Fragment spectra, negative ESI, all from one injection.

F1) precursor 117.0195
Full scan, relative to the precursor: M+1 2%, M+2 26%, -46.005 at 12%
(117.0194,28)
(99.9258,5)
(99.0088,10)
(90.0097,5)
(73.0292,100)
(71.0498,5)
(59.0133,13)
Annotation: Ion formula C4H5O4-; adduct and structure open. Estimated probability 1.00. Eluted at 23.2 min.

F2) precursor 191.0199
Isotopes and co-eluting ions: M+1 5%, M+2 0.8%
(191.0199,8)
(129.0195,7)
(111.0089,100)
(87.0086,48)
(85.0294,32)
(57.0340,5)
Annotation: [M-H]- of Citric acid (C6H8O7); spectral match. O=C(O)CC(O)(CC(=O)O)C(=O)O. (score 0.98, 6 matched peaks). Eluted at 23.3 min.

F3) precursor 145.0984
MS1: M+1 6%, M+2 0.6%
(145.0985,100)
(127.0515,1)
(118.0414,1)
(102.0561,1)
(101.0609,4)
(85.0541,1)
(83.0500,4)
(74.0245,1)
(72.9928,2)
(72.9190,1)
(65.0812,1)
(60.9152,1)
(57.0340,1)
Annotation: Ion formula C6H13N2O2-; adduct and structure open. Estimated probability 0.99. Eluted at 23.4 min.

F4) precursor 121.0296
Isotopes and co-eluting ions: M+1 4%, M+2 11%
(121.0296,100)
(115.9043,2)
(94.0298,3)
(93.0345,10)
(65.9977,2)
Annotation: C7H5O2-; most likely C7H6O2 as [M-H]-. No structure assigned. Estimated probability 0.98. Eluted at 23.5 min.
Candidates for C7H6O2 [M-H]-, with the chance of each: 3-Hydroxybenzaldehyde, O=Cc1cccc(O)c1 (0.13); 4-hydroxybenzaldehyde, O=Cc1ccc(O)cc1 (0.09); 2-hydroxy-4-methylidenecyclohexa-2,5-dien-1-one, C=C1C=CC(=O)C(O)=C1 (0.05); something else (0.73)

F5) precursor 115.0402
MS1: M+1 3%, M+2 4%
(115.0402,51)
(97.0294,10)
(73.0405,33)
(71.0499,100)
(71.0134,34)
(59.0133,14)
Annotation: Ion formula C5H7O3-; adduct and structure open. Estimated probability 1.00. Eluted at 23.3 min.

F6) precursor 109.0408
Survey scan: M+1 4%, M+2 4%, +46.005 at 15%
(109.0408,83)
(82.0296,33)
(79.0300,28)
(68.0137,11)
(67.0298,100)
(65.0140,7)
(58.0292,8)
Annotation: Ion formula C5H5N2O-; adduct and structure open. Estimated probability 1.00. Eluted at 23.5 min.

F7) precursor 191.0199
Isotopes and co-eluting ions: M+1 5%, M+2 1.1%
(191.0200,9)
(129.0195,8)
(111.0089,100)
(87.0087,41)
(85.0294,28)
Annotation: Neutral formula C6H8O7 ([M-H]-); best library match Citric acid, SMILES O=C(O)CC(O)(CC(=O)O)C(=O)O. Eluted at 23.4 min.

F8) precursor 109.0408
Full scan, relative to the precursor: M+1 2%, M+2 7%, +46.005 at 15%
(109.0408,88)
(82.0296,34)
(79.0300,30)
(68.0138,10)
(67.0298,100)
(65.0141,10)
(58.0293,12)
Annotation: C5H5N2O-; most likely C5H6N2O as [M-H]-. No structure assigned. Estimated probability 0.99. Eluted at 23.4 min.
Candidates for C5H6N2O [M-H]-, with the chance of each: N-[(Z)-2-cyanoethenyl]acetamide, CC(=O)NC=CC#N (0.48); N-(1-cyanoethenyl)acetamide, C=C(C#N)NC(C)=O (0.08); 1-acetylaziridine-2-carbonitrile, CC(=O)N1CC1C#N (0.04); 2-(2,5-dihydro-1,2-oxazol-3-yl)acetonitrile, N#CCC1=CCON1 (0.03); something else (0.37)

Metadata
Organism or sample type: Mus musculus
MS platform: Thermo Exactive Plus Orbitrap
Study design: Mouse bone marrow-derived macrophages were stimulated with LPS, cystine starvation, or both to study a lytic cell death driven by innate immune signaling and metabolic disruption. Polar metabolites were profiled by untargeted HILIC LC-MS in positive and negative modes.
This injection: treatment: medium control (no LPS, complete medium); material: bone marrow-derived macrophages; method: HILIC, negative mode; genotype: wild type; time: 9 h
Data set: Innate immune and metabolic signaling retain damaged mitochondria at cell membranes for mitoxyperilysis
